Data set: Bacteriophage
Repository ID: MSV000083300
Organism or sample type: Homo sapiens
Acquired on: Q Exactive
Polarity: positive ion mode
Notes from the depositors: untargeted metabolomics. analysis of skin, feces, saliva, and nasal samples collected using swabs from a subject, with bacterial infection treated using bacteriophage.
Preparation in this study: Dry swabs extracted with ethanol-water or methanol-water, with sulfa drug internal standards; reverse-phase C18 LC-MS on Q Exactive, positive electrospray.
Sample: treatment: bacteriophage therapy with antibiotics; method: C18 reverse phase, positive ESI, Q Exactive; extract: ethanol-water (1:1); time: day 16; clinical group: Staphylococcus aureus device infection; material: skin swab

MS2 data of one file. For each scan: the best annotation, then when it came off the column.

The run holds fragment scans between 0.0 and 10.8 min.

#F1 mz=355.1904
355.1904=100 "C22H27O4+ (precursor)", 313.1794=46 "C20H25O3+ (loss of C2H2O)", 337.1794=29 "C22H25O3+ (loss of H2O)", 219.1022=19 "C13H15O3+ (loss of C9H12O)", 297.1481=15 "C19H21O3+ (loss of C3H6O)", 285.1490=13 "C18H21O3+ (loss of C4H6O)", 257.1161=11, 107.0855=10 "C8H11+", 213.0907=8 "C14H13O2+ (loss of C8H14O2)", 253.1234=6, 261.1129=5 "C15H17O4+ (loss of C7H10)", 95.0855=5 "C7H11+", 105.0334=5 "C7H5O+", 71.0494=5 "C4H7O+", 271.1335=5 "C17H19O3+ (loss of C5H8O)", 233.1171=4 "C14H17O3+ (loss of C8H10O)", 173.0961=4 "C12H13O+ (loss of C10H14O3)", 81.0701=4 "C6H9+", 229.0857=4 "C14H13O3+ (loss of C8H14O)", 109.1012=4 "C8H13+", 163.0750=4 "C10H11O2+ (loss of C12H16O2)", 131.0856=4 "C10H11+", 207.1012=4 "C12H15O3+ (loss of C10H12O)", 83.0858=3 "C6H11+", 121.1011=3 "C9H13+", 145.1013=3 "C11H13+", 211.0754=3 "C14H11O2+ (loss of C8H16O2)", 187.0756=3 "C12H11O2+ (loss of C10H16O2)"
#F2 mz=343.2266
219.1017=100 "C13H15O3+ (loss of C9H16)", 343.2268=43 "C22H31O3+ (precursor)", 237.1121=12, 221.1170=2 "C13H17O3+ (loss of C9H14)", 279.1593=2
#F3 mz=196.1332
196.1332=100 "C11H18NO2+ (precursor)", 107.0853=31 "C8H11+ (loss of C3H7NO2)", 150.1280=22 "C10H16N+ (loss of CH2O2)", 190.9540=19, 133.1011=17 "C10H13+ (loss of CH5NO2)", 108.0809=14 "C7H10N+ (loss of C4H8O2)", 172.9414=13, 109.1015=12 "C8H13+ (loss of C3H5NO2)", 178.0860=12, 150.0910=9 "C9H12NO+ (loss of C2H6O)", 93.0702=9 "C7H9+ (loss of C4H9NO2)", 154.9320=8, 56.9654=7, 172.9541=7, 136.0839=7, 86.0606=7 "C4H8NO+ (loss of C7H10O)", 162.1490=6, 70.0652=6 "C4H8N+ (loss of C7H10O2)", 79.0543=5 "C6H7+ (loss of C5H11NO2)"
#F4 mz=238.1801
238.1801=100 "C14H24NO2+ (precursor)", 192.1747=16 "C13H22N+ (loss of CH2O2)", 107.0855=14 "C8H11+ (loss of C6H13NO2)", 135.1166=10 "C10H15+ (loss of C4H9NO2)", 108.0806=6 "C7H10N+ (loss of C7H14O2)", 109.1014=6 "C8H13+ (loss of C6H11NO2)", 86.0966=5 "C5H12N+ (loss of C9H12O2)", 136.1121=5 "C9H14N+ (loss of C5H10O2)", 69.0702=4 "C5H9+ (loss of C9H15NO2)", 135.1043=4 "C9H13N+•", 67.0545=3 "C5H7+ (loss of C9H17NO2)", 130.0858=3 "C6H12NO2+ (loss of C8H12)", 175.1475=2 "C13H19+ (loss of CH5NO2)", 124.1118=2 "C8H14N+ (loss of C6H10O2)", 115.0753=2 "C6H11O2+ (loss of C8H13N)", 105.0698=2 "C8H9+ (loss of C6H15NO2)", 220.1341=2, 109.0646=1 "C7H9O+ (loss of C7H15NO)", 150.1280=1 "C10H16N+ (loss of C4H8O2)", 122.0963=1 "C8H12N+ (loss of C6H12O2)", 182.1186=1, 93.0698=1 "C7H9+ (loss of C7H15NO2)", 119.0854=1 "C9H11+ (loss of C5H13NO2)", 84.0807=1 "C5H10N+ (loss of C9H14O2)", 133.1006=1 "C10H13+ (loss of C4H11NO2)", 81.0701=1 "C6H9+ (loss of C8H15NO2)", 94.0649=1 "C6H8N+ (loss of C8H16O2)", 95.0854=1 "C7H11+ (loss of C7H13NO2)"
#F5 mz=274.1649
114.0550=100 "C5H8NO2+ (loss of C8H16O3)", 160.0606=98 "C6H10NO4+ (loss of C7H14O)", 142.0500=72 "C6H8NO3+ (loss of C7H16O2)", 274.1652=20 "C13H24NO5+ (precursor)", 87.0442=18 "C4H7O2+ (loss of C9H17NO3)", 159.0104=15, 157.0152=14, 112.0758=14 "C6H10NO+ (loss of C7H14O4)", 158.0068=14, 109.0478=11, 156.0115=11, 108.0446=9 "C6H6NO+ (loss of C7H18O4)", 93.0529=5, 86.0601=5 "C4H8NO+ (loss of C9H16O4)", 228.1591=4 "C12H22NO3+ (loss of CH2O2)", 92.0495=3, 74.0238=3, 121.0282=3, 68.0497=2, 130.0860=2
#F6 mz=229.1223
229.1225=100 "C15H17O2+ (precursor)", 183.1169=58 "C14H15+ (loss of CH2O2)", 211.1118=12 "C15H15O+ (loss of H2O)", 155.0856=12 "C12H11+ (loss of C3H6O2)", 168.0937=12 "C13H12+•", 91.0543=12 "C7H7+ (loss of C8H10O2)", 105.0700=9 "C8H9+ (loss of C7H8O2)", 157.1013=9 "C12H13+ (loss of C3H4O2)", 143.0857=7 "C11H11+ (loss of C4H6O2)", 193.1014=5 "C15H13+ (loss of 2 H2O)", 131.0856=5 "C10H11+ (loss of C5H6O2)", 142.0777=4, 138.0677=4, 196.0884=4, 81.0337=4 "C5H5O+ (loss of C10H12O)", 109.1010=3 "C8H13+ (loss of C7H4O2)", 187.0754=3 "C12H11O2+ (loss of C3H6)", 141.0698=3 "C11H9+ (loss of C4H8O2)", 137.0601=3 "C8H9O2+ (loss of C7H8)", 173.0962=3 "C12H13O+ (loss of C3H4O)", 159.1168=3 "C12H15+ (loss of C3H2O2)", 129.0696=3 "C10H9+ (loss of C5H8O2)", 57.0340=2, 156.0929=2, 169.1009=2, 67.0546=2, 81.0700=2, 93.0701=2
#F7 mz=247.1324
247.1310=100 "C15H19O3+ (precursor)", 121.1011=14 "C9H13+ (loss of C6H6O3)", 229.1226=13 "C15H17O2+ (loss of H2O)", 122.1091=6, 157.1011=5 "C12H13+ (loss of C3H6O3)", 201.1277=5 "C14H17O+ (loss of CH2O2)", 183.1168=5 "C14H15+ (loss of CH2O2 + H2O)", 173.1323=4 "C13H17+ (loss of C2H2O3)", 203.1070=4, 107.0856=4 "C8H11+ (loss of C7H8O3)", 85.0649=3, 131.0856=3 "C10H11+ (loss of C5H8O3)", 159.1168=3 "C12H15+ (loss of C3H4O3)", 67.0547=3 "C5H7+ (loss of C10H12O3)", 119.0854=3 "C9H11+ (loss of C6H8O3)", 187.1118=3 "C13H15O+ (loss of C2H4O2)", 145.1010=3 "C11H13+ (loss of C4H6O3)", 175.1115=2 "C12H15O+ (loss of C3H4O2)", 93.0698=2 "C7H9+ (loss of C8H10O3)", 161.0964=2, 109.0648=2 "C7H9O+ (loss of C8H10O2)", 105.0697=2 "C8H9+ (loss of C7H10O3)", 135.0798=2 "C9H11O+ (loss of C6H8O2)", 117.0699=2 "C9H9+ (loss of C6H10O3)", 219.1377=2 "C14H19O2+ (loss of CO)", 91.0542=2 "C7H7+ (loss of C8H12O3)", 163.0749=1, 81.0699=1 "C6H9+ (loss of C9H10O3)"
#F8 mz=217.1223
217.1225=100 "C14H17O2+ (precursor)", 121.0648=96 "C8H9O+ (loss of C6H8O)", 199.1118=52 "C14H15O+ (loss of H2O)", 109.0648=42 "C7H9O+ (loss of C7H8O)", 81.0701=41 "C6H9+ (loss of C8H8O2)", 171.1169=30 "C13H15+ (loss of CH2O2)", 127.0753=30 "C7H11O2+ (loss of C7H6)", 157.1013=24 "C12H13+ (loss of C2H4O2)", 175.1119=20 "C12H15O+ (loss of C2H2O)", 189.1274=16 "C13H17O+ (loss of CO)", 79.0544=11 "C6H7+ (loss of C8H10O2)", 181.1014=10 "C14H13+ (loss of 2 H2O)", 95.0857=9 "C7H11+ (loss of C7H6O2)", 143.0856=9 "C11H11+ (loss of C3H6O2)", 93.0700=9 "C7H9+ (loss of C7H8O2)", 139.1119=8, 105.0699=7 "C8H9+ (loss of C6H8O2)", 147.1170=7 "C11H15+ (loss of C3H2O2)", 97.0648=7 "C6H9O+ (loss of C8H8O)", 135.0438=6 "C8H7O2+ (loss of C6H10)", 135.0805=6 "C9H11O+ (loss of C5H6O)", 119.0855=5 "C9H11+ (loss of C5H6O2)", 107.0489=5 "C7H7O+ (loss of C7H10O)", 113.0962=5 "C7H13O+ (loss of C7H4O)", 95.0492=5 "C6H7O+ (loss of C8H10O)", 129.0697=4 "C10H9+ (loss of C4H8O2)", 189.0913=4 "C12H13O2+ (loss of C2H4)", 83.0493=4 "C5H7O+ (loss of C9H10O)"
#F9 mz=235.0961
235.0950=100 "C13H15O4+ (precursor)", 204.0775=16 "C12H12O3+•", 175.0752=13 "C11H11O2+ (loss of C2H4O2)", 203.0702=10 "C12H11O3+ (loss of CH4O)", 191.0700=7 "C11H11O3+ (loss of C2H4O)", 207.1009=7 "C12H15O3+ (loss of CO)", 173.0595=7 "C11H9O2+ (loss of C2H6O2)", 189.0911=7 "C12H13O2+ (loss of CH2O2)", 205.0497=7 "C11H9O4+ (loss of C2H6)", 145.0649=6 "C10H9O+ (loss of C3H6O3)", 56.9653=6, 84.9595=6, 185.0819=6, 147.0803=5 "C10H11O+ (loss of C3H4O3)", 161.0599=5 "C10H9O2+ (loss of C3H6O2)", 52.9100=4, 60.0010=4, 59.0895=4
#F10 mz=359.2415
97.1012=100 "C7H13+", 125.0961=91 "C8H13O+", 55.0548=53 "C4H7+", 107.0856=42 "C8H11+", 79.0545=42 "C6H7+", 83.0857=37 "C6H11+", 359.2433=35 "C19H35O6+ (precursor)", 81.0700=26 "C6H9+", 143.1069=23 "C8H15O2+", 67.0546=19 "C5H7+", 69.0703=12 "C5H9+", 217.1438=11, 199.1330=10 "C11H19O3+ (loss of C8H16O3)", 93.0700=9 "C7H9+", 95.0856=9 "C7H11+", 69.0338=8 "C4H5O+", 189.1276=7, 121.1012=7 "C9H13+", 83.0494=6 "C5H7O+", 109.0647=6 "C7H9O+", 123.0804=6 "C8H11O+", 85.0652=6 "C5H9O+", 163.1115=5 "C11H15O+ (loss of C8H20O5)", 99.0438=5 "C5H7O2+", 139.1124=5 "C9H15O+", 127.1116=5, 57.0340=5 "C3H5O+", 171.1172=5
#F11 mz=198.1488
198.1489=100 "C11H20NO2+ (precursor)", 86.0601=56 "C4H8NO+ (loss of C7H12O)", 91.0542=11 "C7H7+ (loss of C4H13NO2)", 98.0601=11 "C5H8NO+ (loss of C6H12O)", 95.0855=9 "C7H11+ (loss of C4H9NO2)", 175.0283=6, 193.0386=5, 140.0469=4, 100.0756=3 "C5H10NO+ (loss of C6H10O)", 107.0491=3 "C7H7O+ (loss of C4H13NO)", 56.9654=2, 67.0548=2 "C5H7+ (loss of C6H13NO2)", 180.1380=2, 69.0702=2, 95.0491=1, 157.0172=1, 69.0337=1, 112.0751=1
#F12 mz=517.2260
517.2252=100 "C22H38NaO12+ (precursor)", 365.1045=19 "C12H22NaO11+ (loss of C10H16O)", 103.0392=11 "C4H7O3+", 89.0594=10 "C4H9O2+", 133.0860=8 "C6H13O3+", 249.1126=3 "C14H17O4+", 87.0442=3 "C4H7O2+", 398.9182=2, 151.0020=2, 70.0656=2, 55.9992=2
#F13 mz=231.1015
231.1019=100 "C14H15O3+ (precursor)", 170.0728=25 "C12H10O+•", 216.0786=21 "C13H12O3+•", 171.0804=19 "C12H11O+ (loss of C2H4O2)", 199.0749=14 "C13H11O2+ (loss of CH4O)", 143.0851=14 "C11H11+ (loss of C3H4O3)", 173.0962=13 "C12H13O+ (loss of C2H2O2)", 171.1167=11, 198.0673=11 "C13H10O2+•", 213.1274=8, 153.0699=8 "C12H9+ (loss of C2H6O3)", 189.1275=7, 185.1325=5, 119.0856=5 "C9H11+ (loss of C5H4O3)", 128.0618=5 "C10H8+•", 121.1008=4, 149.0958=4 "C10H13O+ (loss of C4H2O2)", 203.1068=4 "C13H15O2+ (loss of CO)", 142.0780=4 "C11H10+•", 129.0696=4 "C10H9+ (loss of C4H6O3)", 131.0859=3 "C10H11+ (loss of C4H4O3)", 85.0286=3 "C4H5O2+ (loss of C10H10O)", 187.0755=3 "C12H11O2+ (loss of C2H4O)", 121.0647=3 "C8H9O+ (loss of C6H6O2)", 188.0833=3 "C12H12O2+•", 189.0901=3 "C12H13O2+ (loss of C2H2O)", 161.0957=3 "C11H13O+ (loss of C3H2O2)", 159.1163=3 "C12H15+ (loss of C2O3)"
#F14 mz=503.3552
503.3558=100 "C25H52NaO8+ (precursor)", 105.0335=14 "C7H5O+", 197.0120=11, 89.0599=8 "C4H9O2+", 163.0752=6 "C10H11O2+", 215.0221=5, 381.1026=4, 133.0860=4 "C6H13O3+", 399.1130=2, 434.2001=2, 133.1018=1 "C10H13+", 71.0856=1 "C5H11+", 93.0703=1 "C7H9+", 106.0367=1, 97.1009=1 "C7H13+", 147.1729=1, 60.0448=1, 87.0802=1 "C5H11O+", 69.0703=1 "C5H9+"
#F15 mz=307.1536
149.0597=100 "C9H9O2+ (loss of C8H14O3)", 105.0335=27 "C7H5O+", 307.1516=18 "C17H23O5+ (precursor)", 141.0910=11 "C8H13O2+ (loss of C9H10O3)", 289.1792=7, 193.0863=6 "C11H13O3+ (loss of C6H10O2)", 99.0441=5 "C5H7O2+", 123.0803=4 "C8H11O+ (loss of C9H12O4)", 149.0964=4, 161.0959=4, 209.1156=3, 107.0855=3, 163.1120=3, 95.0854=3, 153.0912=3, 95.0491=3, 137.0960=3, 133.1013=3, 191.1060=3, 57.0704=3, 111.0806=3, 145.1012=3, 135.0804=3, 71.0859=3, 81.0700=2, 93.0698=2, 271.1690=2, 109.0650=2
#F16 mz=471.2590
227.1278=100 "C12H19O4+", 125.0961=67 "C8H13O+", 181.1222=64 "C11H17O2+", 97.1012=59 "C7H13+", 163.1117=55 "C11H15O+", 191.1065=46 "C12H15O2+", 111.0440=36 "C6H7O2+", 471.2576=36 "C24H39O9+ (precursor)", 189.1119=32 "C9H17O4+", 153.1273=27 "C10H17O+", 283.1540=23 "C15H23O5+ (loss of C9H16O4)", 67.0546=22 "C5H7+", 107.0853=21 "C8H11+", 83.0856=21 "C6H11+", 135.1169=20 "C10H15+", 109.1010=19 "C8H13+", 453.2476=19 "C24H37O8+ (loss of H2O)", 55.0547=18 "C4H7+", 111.0807=16 "C7H11O+", 145.1014=16 "C11H13+", 93.0699=15 "C7H9+", 209.1175=15 "C12H17O3+", 121.1014=15 "C9H13+", 173.0961=14 "C12H13O+", 135.0803=11 "C9H11O+", 147.1168=11 "C11H15+", 149.0961=11 "C10H13O+", 79.0544=11 "C6H7+"

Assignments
F1 (355.1904): Composition C22H27O4+; not identified further. tR 5.16 min.
F2 (343.2266): Cannabigerolic acid, C22H32O4, [M+H-H2O]+, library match (level 2). SMILES CCCCCc1cc(O)c(CC=C(C)CCC=C(C)C)c(O)c1C(=O)O. tR 5.87 min.
F3 (196.1332): Composition C11H18NO2+; not identified further. tR 1.51 min.
F4 (238.1801): Ion C14H24NO2+, likely [M+H]+ of C14H23NO2; structure open. tR 2.98 min.
F5 (274.1649): Ion C13H24NO5+, likely [M+H]+ of C13H23NO5; structure open. Likely class: Carboxylic acids and derivatives. tR 2.27 min.
Chance of each structure for C13H23NO5 [M+H]+: CCCCCC(=O)CC(NCCCC(=O)O)C(=O)O (in silico) 0.21 | none of these 0.79
F6 (229.1223): Composition C15H17O2+; not identified further. tR 5.09 min.
F7 (247.1324): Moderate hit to 7alpha-Hydroxydehydrocostus lactone, C=C1CCC2(O)C(=C)C(=O)OC2C2C(=C)CCC12; C15H18O3 as [M+H]+. The formula is firmer than the structure. tR 4.03 min.
F8 (217.1223): Composition C14H17O2+; not identified further. tR 2.69 min.
F9 (235.0961): Composition C13H15O4+; not identified further. tR 1.97 min.
F10 (359.2415): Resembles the [M+H]+ spectrum of Bonactin (CCC(O)CC1CCC(C(C)C(=O)OC(C)CC2CCC(C(C)C(=O)O)O2)O1, m/z 401.2534); the precursor differs by -C2H2O. (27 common, 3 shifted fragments) Ion C19H35O6+, neutral C19H34O6. The scaffold is a hypothesis. tR 3.70 min.
F11 (198.1488): Composition C11H20NO2+; not identified further. tR 3.45 min.
F12 (517.2260): Ion C22H38NaO12+, likely [M+Na]+ of C22H38O12; structure open. tR 2.63 min.
F13 (231.1015): Composition C14H15O3+; not identified further. tR 2.58 min.
F14 (503.3552): Ion C25H52NaO8+, likely [M+Na]+ of C25H52O8; structure open. This ion alone may not settle the call. tR 5.41 min.
F15 (307.1536): Composition C17H23O5+; not identified further. Possibly formed in the source. tR 3.92 min.
F16 (471.2590): Tentative composition C24H39O9+. tR 4.06 min.
